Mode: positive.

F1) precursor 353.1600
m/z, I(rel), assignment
335.150, 100.0, C18H23O6+ (loss of H2O)
353.159, 92.6, precursor
289.144, 90.9, C17H21O4+ (loss of CH2O2 + H2O)
317.139, 77.7, C18H21O5+ (loss of 2 H2O)
271.133, 72.3, C17H19O3+ (loss of CH6O4)
243.138, 54.0, C16H19O2+ (loss of C2H6O5)
229.123, 50.1, C15H17O2+ (loss of C3H8O5)
307.155, 43.0, C17H23O5+ (loss of CH2O2)
215.107, 41.9, C14H15O2+ (loss of C4H10O5)
275.128, 37.9, C16H19O4+ (loss of C2H6O3)
Assignment: C18H25O7+; most likely C18H24O7 as [M+H]+. No structure assigned. Confidence 0.92. Retention time: 5.1 min.

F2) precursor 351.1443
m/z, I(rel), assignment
351.144, 100.0, precursor
333.134, 61.6, C18H21O6+ (loss of H2O)
287.129, 57.5, C17H19O4+ (loss of CH2O2 + H2O)
305.139, 49.8, C17H21O5+ (loss of CH2O2)
315.160, 39.2, 
259.133, 38.8, C16H19O3+ (loss of C2H4O4)
315.123, 38.4, C18H19O5+ (loss of 2 H2O)
333.171, 36.7, 
241.122, 32.3, C16H17O2+ (loss of C2H6O5)
245.117, 31.7, C15H17O3+ (loss of C3H6O4)
Assignment: Composition C18H23O7+; not identified further. Confidence 1.00. Retention time: 5.1 min.

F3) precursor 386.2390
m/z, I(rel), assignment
89.060, 100.0, C4H9O2+
103.039, 85.8, C4H7O3+
133.086, 66.3, C6H13O3+
87.044, 39.9, C4H7O2+
177.112, 31.7, C8H17O4+
351.144, 31.3, 
333.134, 20.2, 
80.055, 19.9, 
305.139, 19.0, 
102.068, 17.6, 
Assignment: C16H36NO9+; most likely C16H32O9 as [M+NH4]+. No structure assigned. Confidence 0.98. Retention time: 5.1 min.

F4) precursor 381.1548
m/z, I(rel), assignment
187.097, 100.0, C9H15O4+ (loss of C10H10O4)
317.139, 27.8, C18H21O5+ (loss of CH2O2 + H2O)
363.145, 24.7, C19H23O7+ (loss of H2O)
381.155, 24.2, precursor
299.128, 19.2, C18H19O4+ (loss of CH6O4)
169.086, 17.9, C9H13O3+
335.150, 17.1, C18H23O6+ (loss of CH2O2)
271.133, 16.8, C17H19O3+ (loss of C2H6O5)
345.133, 16.3, C19H21O6+ (loss of 2 H2O)
257.117, 14.7, C16H17O3+ (loss of C3H8O5)
Assignment: C19H25O8+; most likely C19H24O8 as [M+H]+. No structure assigned. Confidence 0.82. Retention time: 5.1 min.

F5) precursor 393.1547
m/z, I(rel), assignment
89.060, 100.0, C4H9O2+
103.039, 90.5, C4H7O3+
393.154, 59.5, precursor
133.086, 57.9, C6H13O3+
87.044, 37.2, C4H7O2+
375.144, 32.2, C20H23O7+ (loss of H2O)
329.139, 29.7, C19H21O5+ (loss of CH2O2 + H2O)
283.133, 23.6, C18H19O3+ (loss of C2H6O5)
347.150, 23.4, C19H23O6+ (loss of CH2O2)
311.128, 22.4, C19H19O4+ (loss of CH6O4)
Assignment: Composition C20H25O8+; not identified further. Confidence 0.99. Retention time: 5.1 min.

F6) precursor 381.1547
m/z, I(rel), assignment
105.070, 100.0, C8H9+
119.086, 57.5, C9H11+
363.145, 41.0, C19H23O7+ (loss of H2O)
229.159, 39.0, C16H21O+ (loss of C3H4O7)
246.185, 36.1, 
317.139, 34.0, C18H21O5+ (loss of CH2O2 + H2O)
381.152, 31.0, precursor
299.128, 26.2, C18H19O4+ (loss of CH6O4)
345.133, 25.6, C19H21O6+ (loss of 2 H2O)
109.101, 25.0, C8H13+
Assignment: C19H25O8+; most likely C19H24O8 as [M+H]+. No structure assigned. Confidence 0.91. Retention time: 5.2 min.

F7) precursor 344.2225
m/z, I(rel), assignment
344.223, 100.0, precursor
300.233, 32.4, C20H30NO+ (loss of CO2)
177.151, 13.3, C12H19N+•
202.159, 11.0, C14H20N+ (loss of C7H10O3)
309.134, 9.8, 
263.128, 5.8, 
327.144, 5.6, 
291.123, 5.4, 
281.139, 5.0, 
162.128, 3.4, C11H16N+ (loss of C10H14O3)
Assignment: Composition C21H30NO3+; not identified further. Confidence 0.94. Retention time: 5.3 min.

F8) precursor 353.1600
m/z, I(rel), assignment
335.150, 100.0, C18H23O6+ (loss of H2O)
353.159, 92.7, precursor
289.144, 81.2, C17H21O4+ (loss of CH2O2 + H2O)
317.139, 71.0, C18H21O5+ (loss of 2 H2O)
271.133, 57.3, C17H19O3+ (loss of CH6O4)
243.138, 53.9, C16H19O2+ (loss of C2H6O5)
307.155, 50.2, C17H23O5+ (loss of CH2O2)
261.149, 46.7, C16H21O3+ (loss of C2H4O4)
229.123, 46.6, C15H17O2+ (loss of C3H8O5)
275.128, 39.9, C16H19O4+ (loss of C2H6O3)
Assignment: C18H25O7+; most likely C18H24O7 as [M+H]+. No structure assigned. Confidence 0.91. Retention time: 5.3 min.

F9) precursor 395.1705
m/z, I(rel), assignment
377.160, 100.0, C20H25O7+ (loss of H2O)
331.155, 97.9, C19H23O5+ (loss of CH2O2 + H2O)
395.170, 94.5, precursor
313.144, 82.1, C19H21O4+ (loss of CH6O4)
359.150, 77.6, 
285.149, 67.7, C18H21O3+ (loss of C2H6O5)
289.144, 47.8, C17H21O4+ (loss of C3H6O4)
349.166, 47.6, 
229.123, 44.1, C15H17O2+ (loss of C5H10O6)
225.128, 43.0, C16H17O+ (loss of C4H10O7)
Assignment: C20H27O8+; most likely C20H26O8 as [M+H]+. No structure assigned. Confidence 0.95. Retention time: 5.3 min.

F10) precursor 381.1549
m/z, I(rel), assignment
105.070, 100.0, C8H9+
119.086, 58.9, C9H11+
246.186, 47.3, 
229.159, 44.5, C16H21O+ (loss of C3H4O7)
109.101, 28.5, C8H13+
95.086, 22.1, C7H11+
201.164, 18.2, C15H21+ (loss of C4H4O8)
145.101, 16.6, C11H13+
211.148, 15.6, C16H19+ (loss of C3H6O8)
169.101, 13.1, C13H13+
Assignment: C19H25O8+; most likely C19H24O8 as [M+H]+. No structure assigned. Confidence 0.91. Retention time: 5.4 min.

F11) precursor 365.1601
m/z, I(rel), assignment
365.160, 100.0, precursor
347.150, 75.5, C19H23O6+ (loss of H2O)
301.145, 71.3, C18H21O4+ (loss of CH2O2 + H2O)
329.139, 58.5, C19H21O5+ (loss of 2 H2O)
319.155, 49.0, C18H23O5+ (loss of CH2O2)
283.134, 39.6, 
255.139, 39.6, C17H19O2+ (loss of C2H6O5)
273.149, 33.3, C17H21O3+ (loss of C2H4O4)
241.123, 31.1, C16H17O2+ (loss of C3H8O5)
283.106, 28.8, 
Assignment: C19H25O7+; most likely C19H24O7 as [M+H]+. No structure assigned. Confidence 0.88. Retention time: 5.4 min.

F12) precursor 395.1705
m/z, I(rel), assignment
377.161, 100.0, C20H25O7+ (loss of H2O)
395.168, 90.4, precursor
359.150, 85.7, C20H23O6+ (loss of 2 H2O)
313.144, 73.2, C19H21O4+ (loss of CH6O4)
331.155, 67.6, C19H23O5+ (loss of CH2O2 + H2O)
285.149, 61.6, C18H21O3+ (loss of C2H6O5)
243.139, 42.3, C16H19O2+ (loss of C4H8O6)
271.133, 40.6, C17H19O3+ (loss of C3H8O5)
349.166, 39.2, 
341.139, 37.9, C20H21O5+ (loss of 3 H2O)
Assignment: C20H27O8+; most likely C20H26O8 as [M+H]+. No structure assigned. Confidence 0.95. Retention time: 5.4 min.

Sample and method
Source given for the study: environmental samples
Acquired on: Q Exactive
Preparation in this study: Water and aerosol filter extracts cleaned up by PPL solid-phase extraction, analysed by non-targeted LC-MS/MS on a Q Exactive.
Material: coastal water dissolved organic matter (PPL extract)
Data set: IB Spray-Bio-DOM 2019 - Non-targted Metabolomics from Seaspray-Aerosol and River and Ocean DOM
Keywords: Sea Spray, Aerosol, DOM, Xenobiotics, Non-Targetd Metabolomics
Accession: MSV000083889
